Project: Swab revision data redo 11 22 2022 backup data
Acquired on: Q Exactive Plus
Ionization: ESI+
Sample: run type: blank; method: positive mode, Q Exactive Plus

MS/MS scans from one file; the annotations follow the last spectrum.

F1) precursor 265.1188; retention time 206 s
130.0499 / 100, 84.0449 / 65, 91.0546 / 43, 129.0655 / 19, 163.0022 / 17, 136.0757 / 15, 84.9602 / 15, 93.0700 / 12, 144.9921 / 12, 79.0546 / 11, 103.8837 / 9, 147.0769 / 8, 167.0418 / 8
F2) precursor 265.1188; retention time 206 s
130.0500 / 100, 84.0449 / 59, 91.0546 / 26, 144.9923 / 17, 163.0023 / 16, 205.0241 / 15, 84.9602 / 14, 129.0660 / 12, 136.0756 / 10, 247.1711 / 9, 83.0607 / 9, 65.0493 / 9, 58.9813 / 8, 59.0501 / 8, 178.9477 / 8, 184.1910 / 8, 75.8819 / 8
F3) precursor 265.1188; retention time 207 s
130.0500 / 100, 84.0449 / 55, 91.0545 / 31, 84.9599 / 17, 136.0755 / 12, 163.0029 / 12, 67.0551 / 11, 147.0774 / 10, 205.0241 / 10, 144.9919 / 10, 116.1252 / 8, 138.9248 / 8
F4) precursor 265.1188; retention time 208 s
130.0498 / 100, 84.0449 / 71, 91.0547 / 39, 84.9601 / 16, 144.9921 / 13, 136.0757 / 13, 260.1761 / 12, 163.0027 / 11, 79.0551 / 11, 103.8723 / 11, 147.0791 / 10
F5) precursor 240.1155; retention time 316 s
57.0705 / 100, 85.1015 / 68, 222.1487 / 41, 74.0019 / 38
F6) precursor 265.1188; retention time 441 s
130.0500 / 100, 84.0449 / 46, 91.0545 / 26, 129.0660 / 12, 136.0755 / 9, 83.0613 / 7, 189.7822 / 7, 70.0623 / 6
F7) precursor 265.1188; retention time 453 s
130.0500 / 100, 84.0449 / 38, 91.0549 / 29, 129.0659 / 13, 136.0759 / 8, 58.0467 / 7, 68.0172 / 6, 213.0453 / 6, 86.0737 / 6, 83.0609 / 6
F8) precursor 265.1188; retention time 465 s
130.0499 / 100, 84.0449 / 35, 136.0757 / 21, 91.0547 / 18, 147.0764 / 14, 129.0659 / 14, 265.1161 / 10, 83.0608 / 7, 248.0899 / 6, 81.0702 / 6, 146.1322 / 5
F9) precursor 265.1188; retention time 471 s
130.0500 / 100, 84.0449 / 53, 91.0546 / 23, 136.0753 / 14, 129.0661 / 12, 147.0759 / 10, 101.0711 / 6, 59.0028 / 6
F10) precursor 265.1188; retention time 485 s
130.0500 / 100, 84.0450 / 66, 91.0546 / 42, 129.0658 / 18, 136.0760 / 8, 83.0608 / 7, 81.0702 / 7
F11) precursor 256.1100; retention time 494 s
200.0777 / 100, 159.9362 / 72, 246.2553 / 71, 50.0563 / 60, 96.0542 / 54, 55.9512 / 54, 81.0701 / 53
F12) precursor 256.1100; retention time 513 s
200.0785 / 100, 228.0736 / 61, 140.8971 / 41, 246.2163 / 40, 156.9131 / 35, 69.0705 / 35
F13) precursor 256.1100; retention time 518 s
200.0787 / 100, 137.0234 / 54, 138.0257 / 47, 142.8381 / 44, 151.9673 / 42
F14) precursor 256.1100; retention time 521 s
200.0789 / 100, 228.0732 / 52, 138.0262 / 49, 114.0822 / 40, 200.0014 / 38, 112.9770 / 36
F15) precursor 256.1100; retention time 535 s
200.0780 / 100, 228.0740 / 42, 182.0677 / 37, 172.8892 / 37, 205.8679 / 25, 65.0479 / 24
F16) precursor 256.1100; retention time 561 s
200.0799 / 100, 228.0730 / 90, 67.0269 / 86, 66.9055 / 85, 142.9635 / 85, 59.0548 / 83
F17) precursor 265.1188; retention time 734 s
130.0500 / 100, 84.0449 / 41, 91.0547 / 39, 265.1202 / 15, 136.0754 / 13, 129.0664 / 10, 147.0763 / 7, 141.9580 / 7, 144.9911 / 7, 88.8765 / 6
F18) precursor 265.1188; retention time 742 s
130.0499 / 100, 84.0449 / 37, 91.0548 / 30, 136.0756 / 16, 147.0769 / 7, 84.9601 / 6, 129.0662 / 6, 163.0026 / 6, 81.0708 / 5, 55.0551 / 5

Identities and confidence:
F1 (265.1188): C13H16N2O4, [M+H]+: Phenylacetylglutamine or an isomer (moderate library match). NC(=O)CCC(NC(=O)Cc1ccccc1)C(=O)O. Belongs to Carboxylic acids and derivatives.
Fragment ions: m/z 84.0449 C4H6NO+ | m/z 91.0546 C7H7+ | m/z 129.0655 C5H9N2O2+ | m/z 130.0499 C5H8NO3+ | m/z 136.0757 C8H10NO+ | m/z 147.0769 C5H11N2O3+
F2 (265.1188): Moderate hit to Phenylacetylglutamine, NC(=O)CCC(NC(=O)Cc1ccccc1)C(=O)O; C13H16N2O4 as [M+H]+. The formula is firmer than the structure. Class: Carboxylic acids and derivatives.
Fragment ions: m/z 83.0607 C4H7N2+ | m/z 84.0449 C4H6NO+ | m/z 91.0546 C7H7+ | m/z 129.0660 C5H9N2O2+ | m/z 130.0500 C5H8NO3+ | m/z 136.0756 C8H10NO+
F3 (265.1188): [M+H]+ of C13H16N2O4. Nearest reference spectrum Phenylacetylglutamine, NC(=O)CCC(NC(=O)Cc1ccccc1)C(=O)O; the fit is partial, so an isomer is as likely. Belongs to Carboxylic acids and derivatives.
Fragment ions: m/z 84.0449 C4H6NO+ | m/z 91.0545 C7H7+ | m/z 130.0500 C5H8NO3+ | m/z 136.0755 C8H10NO+ | m/z 147.0774 C5H11N2O3+
F4 (265.1188): Level 3: C13H16N2O4 | [M+H]+ | Phenylacetylglutamine or isomer | NC(=O)CCC(NC(=O)Cc1ccccc1)C(=O)O. Class: Organic acids and derivatives / Carboxylic acids and derivatives.
Fragment ions: m/z 84.0449 C4H6NO+ | m/z 91.0547 C7H7+ | m/z 130.0498 C5H8NO3+ | m/z 136.0757 C8H10NO+
F5 (240.1155): Ion C13H19ClNO+, likely [M+H]+ of C13H18ClNO; structure open. Class: Benzene and substituted derivatives.
Fragment ions: m/z 57.0705 C4H9+ | m/z 85.1015 C6H13+
Structure candidates for C13H18ClNO [M+H]+, most likely first: Monalide, CCCC(C)(C)C(=O)Nc1ccc(Cl)cc1, p=0.26 | N-(3-chlorophenyl)-2,3,3-trimethylbutanamide, CC(C(=O)Nc1cccc(Cl)c1)C(C)(C)C, p=0.04 | other, p=0.70
F6 (265.1188): Phenylacetylglutamine, C13H16N2O4, [M+H]+, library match (level 2). SMILES NC(=O)CCC(NC(=O)Cc1ccccc1)C(=O)O. Belongs to Carboxylic acids and derivatives.
Fragment ions: m/z 83.0613 C4H7N2+ | m/z 84.0449 C4H6NO+ | m/z 91.0545 C7H7+ benzyl/tropylium | m/z 129.0660 C5H9N2O2+ | m/z 130.0500 C5H8NO3+ | m/z 136.0755 C8H10NO+
F7 (265.1188): Level 2: Phenylacetylglutamine | C13H16N2O4 | [M+H]+ | NC(=O)CCC(NC(=O)Cc1ccccc1)C(=O)O. Belongs to Organic acids and derivatives / Carboxylic acids and derivatives.
Fragment ions: m/z 83.0609 C4H7N2+ | m/z 84.0449 C4H6NO+ | m/z 91.0549 C7H7+ benzyl/tropylium | m/z 129.0659 C5H9N2O2+ | m/z 130.0500 C5H8NO3+ | m/z 136.0759 C8H10NO+
F8 (265.1188): Phenylacetylglutamine, C13H16N2O4, [M+H]+, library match (level 2). SMILES NC(=O)CCC(NC(=O)Cc1ccccc1)C(=O)O. (Organic acids and derivatives / Carboxylic acids and derivatives).
Fragment ions: m/z 83.0608 C4H7N2+ | m/z 84.0449 C4H6NO+ | m/z 91.0547 C7H7+ benzyl/tropylium | m/z 129.0659 C5H9N2O2+ | m/z 130.0499 C5H8NO3+ | m/z 136.0757 C8H10NO+ | m/z 147.0764 C5H11N2O3+ | m/z 265.1161 C13H17N2O4+ (precursor)
F9 (265.1188): Neutral formula C13H16N2O4 ([M+H]+); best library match Phenylacetylglutamine, SMILES NC(=O)CCC(NC(=O)Cc1ccccc1)C(=O)O. Class: Organic acids and derivatives > Carboxylic acids and derivatives.
Fragment ions: m/z 84.0449 C4H6NO+ | m/z 91.0546 C7H7+ benzyl/tropylium | m/z 101.0711 C4H9N2O+ | m/z 129.0661 C5H9N2O2+ | m/z 130.0500 C5H8NO3+ | m/z 136.0753 C8H10NO+ | m/z 147.0759 C5H11N2O3+
F10 (265.1188): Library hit: Phenylacetylglutamine; C13H16N2O4; [M+H]+; c1cccc(CC(=O)NC(CCC(N)=O)C(=O)O)c1. (Organic acids and derivatives > Carboxylic acids and derivatives).
Fragment ions: m/z 83.0608 C4H7N2+ | m/z 84.0450 C4H6NO+ | m/z 91.0546 C7H7+ benzyl/tropylium | m/z 129.0658 C5H9N2O2+ | m/z 130.0500 C5H8NO3+ | m/z 136.0760 C8H10NO+
F11 (256.1100): No annotation.
F12 (256.1100): No annotation.
F13 (256.1100): No confident match or formula.
F14 (256.1100): No confident match or formula.
F15 (256.1100): Not annotated.
F16 (256.1100): No confident match or formula.
F17 (265.1188): Phenylacetylglutamine, C13H16N2O4, [M+H]+, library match (level 2). SMILES NC(=O)CCC(NC(=O)Cc1ccccc1)C(=O)O. Class: Organic acids and derivatives / Carboxylic acids and derivatives.
Fragment ions: m/z 84.0449 C4H6NO+ | m/z 91.0547 C7H7+ benzyl/tropylium | m/z 129.0664 C5H9N2O2+ | m/z 130.0500 C5H8NO3+ | m/z 136.0754 C8H10NO+ | m/z 147.0763 C5H11N2O3+ | m/z 265.1202 C13H17N2O4+ (precursor)
F18 (265.1188): [M+H]+, C13H16N2O4, C(C(=O)NC(CCC(N)=O)C(=O)O)c1ccccc1, Phenylacetylglutamine [level 2] Stereochemistry is not determined. (Carboxylic acids and derivatives).
Fragment ions: m/z 84.0449 C4H6NO+ | m/z 91.0548 C7H7+ benzyl/tropylium | m/z 129.0662 C5H9N2O2+ | m/z 130.0499 C5H8NO3+ | m/z 136.0756 C8H10NO+ | m/z 147.0769 C5H11N2O3+
